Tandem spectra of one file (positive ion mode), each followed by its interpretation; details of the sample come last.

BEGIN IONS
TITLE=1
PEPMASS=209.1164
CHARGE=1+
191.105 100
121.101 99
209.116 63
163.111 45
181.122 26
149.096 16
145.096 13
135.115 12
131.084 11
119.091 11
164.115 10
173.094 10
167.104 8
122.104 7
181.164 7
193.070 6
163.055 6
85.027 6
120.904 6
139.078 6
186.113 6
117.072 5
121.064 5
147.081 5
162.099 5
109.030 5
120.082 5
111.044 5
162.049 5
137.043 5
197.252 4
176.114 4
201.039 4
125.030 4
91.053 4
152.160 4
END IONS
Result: The ion is C12H17O3+. Confidence 1.00. Elutes at 2.2 min.
Annotated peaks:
- m/z 111.044 C6H7O2+
- m/z 121.064 C8H9O+
- m/z 121.101 C9H13+
- m/z 131.084 C10H11+
- m/z 135.115 C10H15+
- m/z 149.096 C10H13O+
- m/z 163.111 C11H15O+
- m/z 173.094 C12H13O+
- m/z 181.122 C11H17O2+
- m/z 191.105 C12H15O2+
- m/z 209.116 precursor

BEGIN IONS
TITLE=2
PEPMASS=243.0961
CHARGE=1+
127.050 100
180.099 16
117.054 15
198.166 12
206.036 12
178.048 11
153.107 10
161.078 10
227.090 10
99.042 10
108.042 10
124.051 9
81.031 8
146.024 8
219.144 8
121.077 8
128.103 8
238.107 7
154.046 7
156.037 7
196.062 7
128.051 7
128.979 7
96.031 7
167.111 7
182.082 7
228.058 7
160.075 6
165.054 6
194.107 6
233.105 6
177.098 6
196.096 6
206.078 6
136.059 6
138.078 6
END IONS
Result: The ion is C10H15N2O5+. Confidence 0.98. Elutes at 1.4 min.
Annotated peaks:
- m/z 117.054 C5H9O3+
- m/z 127.050 C5H7N2O2+
- m/z 136.059 C4H10NO4+
- m/z 165.054 C9H9O3+
- m/z 178.048 C9H8NO3+
Chance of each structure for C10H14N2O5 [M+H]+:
- Thymidine, Cc1cn(C2CC(O)C(CO)O2)c(=O)[nH]c1=O 0.21
- 5-Methyl-3-deoxyuridine, Cc1cn(C2OC(CO)CC2O)c(=O)[nH]c1=O 0.03
- not listed 0.76

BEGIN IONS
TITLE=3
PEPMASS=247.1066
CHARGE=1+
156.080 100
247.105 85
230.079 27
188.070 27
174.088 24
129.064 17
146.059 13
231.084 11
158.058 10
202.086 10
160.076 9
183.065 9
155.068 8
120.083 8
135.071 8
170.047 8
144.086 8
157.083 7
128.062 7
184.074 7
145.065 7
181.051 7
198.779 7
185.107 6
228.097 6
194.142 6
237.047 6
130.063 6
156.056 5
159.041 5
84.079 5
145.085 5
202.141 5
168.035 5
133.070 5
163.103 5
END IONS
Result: C13H15N2O3+; most likely C13H14N2O3 as [M+H]+. No structure assigned. Confidence 0.96. Elutes at 1.7 min.
Annotated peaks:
- m/z 84.079 C5H10N+
- m/z 129.064 C5H9N2O2+
- m/z 130.063 C9H8N+
- m/z 145.065 C10H9O+
- m/z 146.059 C9H8NO+
- m/z 156.080 C11H10N+
- m/z 160.076 C10H10NO+
- m/z 184.074 C12H10NO+
- m/z 185.107 C12H13N2+
- m/z 188.070 C11H10NO2+
- m/z 202.086 C12H12NO2+
- m/z 230.079 C13H12NO3+
- m/z 247.105 precursor
Chance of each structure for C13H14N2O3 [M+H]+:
- O=C(O)C1Cc2c([nH]c3ccccc23)C(CO)N1 0.42
- N-Acetyltryptophan, CC(=O)NC(Cc1c[nH]c2ccccc12)C(=O)O 0.04
- not listed 0.54

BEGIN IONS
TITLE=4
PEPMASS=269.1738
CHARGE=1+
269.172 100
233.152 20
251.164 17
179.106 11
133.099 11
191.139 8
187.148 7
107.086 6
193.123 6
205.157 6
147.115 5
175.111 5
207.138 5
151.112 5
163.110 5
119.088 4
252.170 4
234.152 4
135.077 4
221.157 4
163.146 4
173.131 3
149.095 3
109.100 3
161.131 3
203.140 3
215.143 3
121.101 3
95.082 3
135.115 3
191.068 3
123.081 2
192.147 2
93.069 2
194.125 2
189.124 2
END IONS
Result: The ion is C15H25O4+. Confidence 1.00. Elutes at 2.0 min.
Annotated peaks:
- m/z 93.069 C7H9+
- m/z 107.086 C8H11+
- m/z 109.100 C8H13+
- m/z 121.101 C9H13+
- m/z 133.099 C10H13+
- m/z 135.115 C10H15+
- m/z 147.115 C11H15+
- m/z 149.095 C10H13O+
- m/z 151.112 C10H15O+
- m/z 161.131 C12H17+
- m/z 163.110 C11H15O+
- m/z 163.146 C12H19+
- m/z 173.131 C13H17+
- m/z 175.111 C12H15O+
- m/z 179.106 C11H15O2+
- m/z 187.148 C14H19+
- m/z 205.157 C14H21O+
- m/z 207.138 C13H19O2+
- m/z 215.143 C15H19O+
- m/z 233.152 C15H21O2+
- m/z 251.164 C15H23O3+
- m/z 269.172 precursor

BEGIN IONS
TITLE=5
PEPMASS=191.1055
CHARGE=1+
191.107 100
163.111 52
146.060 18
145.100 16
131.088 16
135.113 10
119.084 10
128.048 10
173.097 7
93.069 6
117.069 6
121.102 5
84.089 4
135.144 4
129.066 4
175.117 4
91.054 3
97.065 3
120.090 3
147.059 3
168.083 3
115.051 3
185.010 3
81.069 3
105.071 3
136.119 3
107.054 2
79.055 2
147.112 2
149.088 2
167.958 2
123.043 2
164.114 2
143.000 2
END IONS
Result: The ion is C12H15O2+. Another ion of the same compound would help confirm this. Confidence 0.94. Elutes at 2.2 min.
Annotated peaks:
- m/z 79.055 C6H7+
- m/z 81.069 C6H9+
- m/z 91.054 C7H7+
- m/z 93.069 C7H9+
- m/z 117.069 C9H9+
- m/z 119.084 C9H11+
- m/z 145.100 C11H13+
- m/z 163.111 C11H15O+
- m/z 191.107 precursor

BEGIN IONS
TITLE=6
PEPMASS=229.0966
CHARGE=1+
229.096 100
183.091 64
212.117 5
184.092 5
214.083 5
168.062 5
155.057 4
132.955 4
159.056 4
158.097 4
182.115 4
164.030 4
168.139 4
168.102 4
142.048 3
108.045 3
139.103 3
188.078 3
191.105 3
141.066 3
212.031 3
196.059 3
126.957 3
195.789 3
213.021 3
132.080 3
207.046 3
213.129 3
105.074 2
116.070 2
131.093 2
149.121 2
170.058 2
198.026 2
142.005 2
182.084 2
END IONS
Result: C13H13N2O2+; most likely C13H12N2O2 as [M+H]+. No structure assigned. Confidence 0.91. Elutes at 1.9 min.
Annotated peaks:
- m/z 141.066 C6H9N2O2+
- m/z 183.091 C12H11N2+
- m/z 229.096 precursor

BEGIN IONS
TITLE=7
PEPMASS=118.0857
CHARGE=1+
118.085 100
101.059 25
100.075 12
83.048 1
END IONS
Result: The ion is C5H12NO2+. Confidence 1.00. Elutes at 0.3 min.
Annotated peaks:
- m/z 83.048 C5H7O+
- m/z 100.075 C5H10NO+
- m/z 101.059 C5H9O2+
- m/z 118.085 precursor

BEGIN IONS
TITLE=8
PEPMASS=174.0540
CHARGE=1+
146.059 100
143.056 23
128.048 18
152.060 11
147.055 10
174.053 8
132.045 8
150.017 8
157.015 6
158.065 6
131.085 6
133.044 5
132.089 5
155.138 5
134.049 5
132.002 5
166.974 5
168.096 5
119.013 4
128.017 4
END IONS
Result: C10H8NO2+; most likely C10H7NO2 as [M+H]+. No structure assigned. Confidence 0.92. Elutes at 2.1 min.
Annotated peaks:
- m/z 128.048 C9H6N+
- m/z 146.059 C9H8NO+
- m/z 174.053 precursor
Chance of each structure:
- (2-oxo-2,3-dihydro-1H-indol-3-yl)acetic acid, O=C(O)CC1C(O)=Nc2ccccc21 as [M+H-H2O]+ 0.15
- Quinoline-3-carboxylic acid, O=C(O)c1cnc2ccccc2c1 as [M+H]+ 0.05
- 2-quinolinecarboxylic acid, O=C(O)c1ccc2ccccc2n1 as [M+H]+ 0.04
- not listed 0.76

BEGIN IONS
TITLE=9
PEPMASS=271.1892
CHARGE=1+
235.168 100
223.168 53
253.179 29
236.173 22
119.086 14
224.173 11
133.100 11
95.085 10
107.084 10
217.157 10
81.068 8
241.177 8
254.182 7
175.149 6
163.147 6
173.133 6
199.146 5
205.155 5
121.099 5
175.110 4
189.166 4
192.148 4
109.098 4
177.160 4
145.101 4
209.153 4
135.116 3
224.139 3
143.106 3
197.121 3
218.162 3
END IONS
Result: C15H27O4+; most likely C15H26O4 as [M+H]+. No structure assigned. Confidence 0.82. Elutes at 2.2 min.
Annotated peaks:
- m/z 81.068 C6H9+
- m/z 95.085 C7H11+
- m/z 119.086 C9H11+
- m/z 133.100 C10H13+
- m/z 163.147 C12H19+
- m/z 175.110 C12H15O+
- m/z 199.146 C15H19+
- m/z 217.157 C15H21O+
- m/z 223.168 C14H23O2+
- m/z 235.168 C15H23O2+
- m/z 241.177 C14H25O3+
- m/z 253.179 C15H25O3+

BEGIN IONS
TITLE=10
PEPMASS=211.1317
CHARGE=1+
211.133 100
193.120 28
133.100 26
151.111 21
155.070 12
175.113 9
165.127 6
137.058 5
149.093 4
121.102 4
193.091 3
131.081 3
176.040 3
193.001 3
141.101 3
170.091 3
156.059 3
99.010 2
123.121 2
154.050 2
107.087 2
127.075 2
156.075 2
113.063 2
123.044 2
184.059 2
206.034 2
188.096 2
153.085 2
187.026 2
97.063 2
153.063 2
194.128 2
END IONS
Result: The ion is C12H19O3+. Confidence 1.00. Elutes at 2.1 min.
Annotated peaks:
- m/z 123.044 C7H7O2+
- m/z 127.075 C7H11O2+
- m/z 133.100 C10H13+
- m/z 137.058 C8H9O2+
- m/z 151.111 C10H15O+
- m/z 155.070 C8H11O3+
- m/z 165.127 C11H17O+
- m/z 193.120 C12H17O2+
- m/z 211.133 precursor
Chance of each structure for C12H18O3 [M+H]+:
- Jasmonic acid, CCC=CCC1C(=O)CCC1CC(=O)O 0.09
- Botryosphaerinone, CCC=CCC1CC(=O)CC1CC(=O)O 0.04
- not listed 0.87

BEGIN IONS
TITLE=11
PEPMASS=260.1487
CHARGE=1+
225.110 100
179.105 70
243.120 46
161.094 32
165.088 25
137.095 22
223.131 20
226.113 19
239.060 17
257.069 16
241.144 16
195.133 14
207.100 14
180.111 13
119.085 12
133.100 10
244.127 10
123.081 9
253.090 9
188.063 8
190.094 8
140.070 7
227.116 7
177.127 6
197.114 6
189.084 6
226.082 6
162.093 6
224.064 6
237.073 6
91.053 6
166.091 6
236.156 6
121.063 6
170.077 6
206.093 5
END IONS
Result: The ion is C12H22NO5+. Confidence 0.97. Elutes at 2.3 min.
Annotated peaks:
- m/z 91.053 C7H7+
- m/z 119.085 C9H11+
- m/z 121.063 C8H9O+
- m/z 133.100 C10H13+
- m/z 137.095 C9H13O+
- m/z 140.070 C7H10NO2+
- m/z 161.094 C11H13O+
- m/z 179.105 C11H15O2+
- m/z 207.100 C12H15O3+
- m/z 225.110 C12H17O4+
- m/z 243.120 C12H19O5+

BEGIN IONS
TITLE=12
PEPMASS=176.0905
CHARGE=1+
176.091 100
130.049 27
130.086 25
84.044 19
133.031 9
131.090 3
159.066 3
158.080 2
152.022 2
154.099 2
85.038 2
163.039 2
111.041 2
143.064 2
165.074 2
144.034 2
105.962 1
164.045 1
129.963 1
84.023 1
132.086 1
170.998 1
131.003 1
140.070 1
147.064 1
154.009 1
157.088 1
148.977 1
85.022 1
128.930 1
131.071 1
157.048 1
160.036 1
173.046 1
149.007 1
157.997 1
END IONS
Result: C7H14NO4+; most likely C7H13NO4 as [M+H]+. No structure assigned. Class: Carboxylic acids and derivatives. Confidence 0.98. Elutes at 0.5 min.
Annotated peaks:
- m/z 84.044 C4H6NO+
- m/z 130.049 C5H8NO3+
- m/z 130.086 C6H12NO2+
- m/z 140.070 C7H10NO2+
- m/z 147.064 C6H11O4+
- m/z 158.080 C7H12NO3+
- m/z 176.091 precursor
Chance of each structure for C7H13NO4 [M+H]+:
- Poly(gamma-ethyl L-glutamate), CCOC(=O)CCC(N)C(=O)O 0.38
- dimethyl 2-aminopentanedioate, COC(=O)CCC(N)C(=O)OC 0.04
- not listed 0.58

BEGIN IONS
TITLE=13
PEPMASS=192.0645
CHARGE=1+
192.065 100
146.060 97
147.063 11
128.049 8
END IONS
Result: The ion is C10H10NO3+. Confidence 1.00. Elutes at 2.0 min.
Annotated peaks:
- m/z 128.049 C9H6N+
- m/z 146.060 C9H8NO+
- m/z 192.065 precursor

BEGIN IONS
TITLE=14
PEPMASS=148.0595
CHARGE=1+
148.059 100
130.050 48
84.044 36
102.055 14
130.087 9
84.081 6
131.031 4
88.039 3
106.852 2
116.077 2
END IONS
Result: glutamic acid, C5H9NO4, [M+H]+, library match (level 2). SMILES O=C(O)C(N)CCC(=O)O. (Carboxylic acids and derivatives). Elutes at 0.3 min.
Annotated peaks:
- m/z 84.044 C4H6NO+
- m/z 102.055 C4H8NO2+
- m/z 130.050 C5H8NO3+
- m/z 148.059 precursor

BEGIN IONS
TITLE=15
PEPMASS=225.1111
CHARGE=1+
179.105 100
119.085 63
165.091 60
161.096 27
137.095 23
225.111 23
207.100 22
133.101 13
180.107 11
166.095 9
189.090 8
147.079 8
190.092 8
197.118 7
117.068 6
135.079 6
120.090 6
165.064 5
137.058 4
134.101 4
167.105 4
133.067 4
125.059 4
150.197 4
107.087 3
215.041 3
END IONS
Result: The ion is C12H17O4+. Confidence 1.00. Co-elutes with scan 11, which gives this ion as a fragment: possibly formed in the source. Elutes at 2.3 min.
Annotated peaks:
- m/z 119.085 C9H11+
- m/z 133.101 C10H13+
- m/z 135.079 C9H11O+
- m/z 137.095 C9H13O+
- m/z 147.079 C10H11O+
- m/z 161.096 C11H13O+
- m/z 165.091 C10H13O2+
- m/z 167.105 C10H15O2+
- m/z 179.105 C11H15O2+
- m/z 189.090 C12H13O2+
- m/z 207.100 C12H15O3+
- m/z 225.111 precursor

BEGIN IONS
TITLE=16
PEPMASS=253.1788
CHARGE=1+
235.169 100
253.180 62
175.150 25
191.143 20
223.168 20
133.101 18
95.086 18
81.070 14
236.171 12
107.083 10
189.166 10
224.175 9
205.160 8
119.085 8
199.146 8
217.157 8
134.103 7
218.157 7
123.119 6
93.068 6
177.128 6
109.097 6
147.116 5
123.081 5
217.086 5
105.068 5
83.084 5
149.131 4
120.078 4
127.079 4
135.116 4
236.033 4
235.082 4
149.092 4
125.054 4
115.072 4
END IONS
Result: The ion is C15H25O3+. Confidence 1.00. Elutes at 2.2 min.
Annotated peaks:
- m/z 81.070 C6H9+
- m/z 83.084 C6H11+
- m/z 93.068 C7H9+
- m/z 95.086 C7H11+
- m/z 105.068 C8H9+
- m/z 119.085 C9H11+
- m/z 133.101 C10H13+
- m/z 135.116 C10H15+
- m/z 147.116 C11H15+
- m/z 149.131 C11H17+
- m/z 177.128 C12H17O+
- m/z 191.143 C13H19O+
- m/z 199.146 C15H19+
- m/z 217.157 C15H21O+
- m/z 223.168 C14H23O2+
- m/z 235.169 C15H23O2+
- m/z 253.180 precursor

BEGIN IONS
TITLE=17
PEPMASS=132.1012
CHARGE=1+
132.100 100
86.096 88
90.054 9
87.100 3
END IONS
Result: C6H14NO2+; most likely C6H13NO2 as [M+H]+. No structure assigned. Class: Carboxylic acids and derivatives. Confidence 0.99. Elutes at 0.3 min.
Annotated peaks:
- m/z 86.096 C5H12N+
- m/z 90.054 C3H8NO2+
- m/z 132.100 precursor
Chance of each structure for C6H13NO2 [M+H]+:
- Leucine, CC(C)CC(N)C(=O)O 0.25
- 2-(propylamino)propanoic acid, CCCNC(C)C(=O)O 0.04
- 2-(propan-2-ylamino)propanoic acid, CC(C)NC(C)C(=O)O 0.04
- not listed 0.67

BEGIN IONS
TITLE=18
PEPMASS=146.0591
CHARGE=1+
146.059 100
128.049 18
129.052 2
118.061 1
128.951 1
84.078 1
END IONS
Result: The ion is C9H8NO+. Confidence 1.00. Elutes at 2.0 min.
Annotated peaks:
- m/z 128.049 C9H6N+
- m/z 146.059 precursor

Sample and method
Sample origin: Mus musculus
Acquired on: Bruker impact HD (Q-TOF)
Study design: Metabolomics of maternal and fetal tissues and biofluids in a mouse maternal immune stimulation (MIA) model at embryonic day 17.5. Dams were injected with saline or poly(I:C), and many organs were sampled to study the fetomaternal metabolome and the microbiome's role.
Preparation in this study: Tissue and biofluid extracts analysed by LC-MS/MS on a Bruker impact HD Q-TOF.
Material: feces
Treatment: poly(I:C) (maternal immune stimulation)
Time: embryonic day 17.5
Data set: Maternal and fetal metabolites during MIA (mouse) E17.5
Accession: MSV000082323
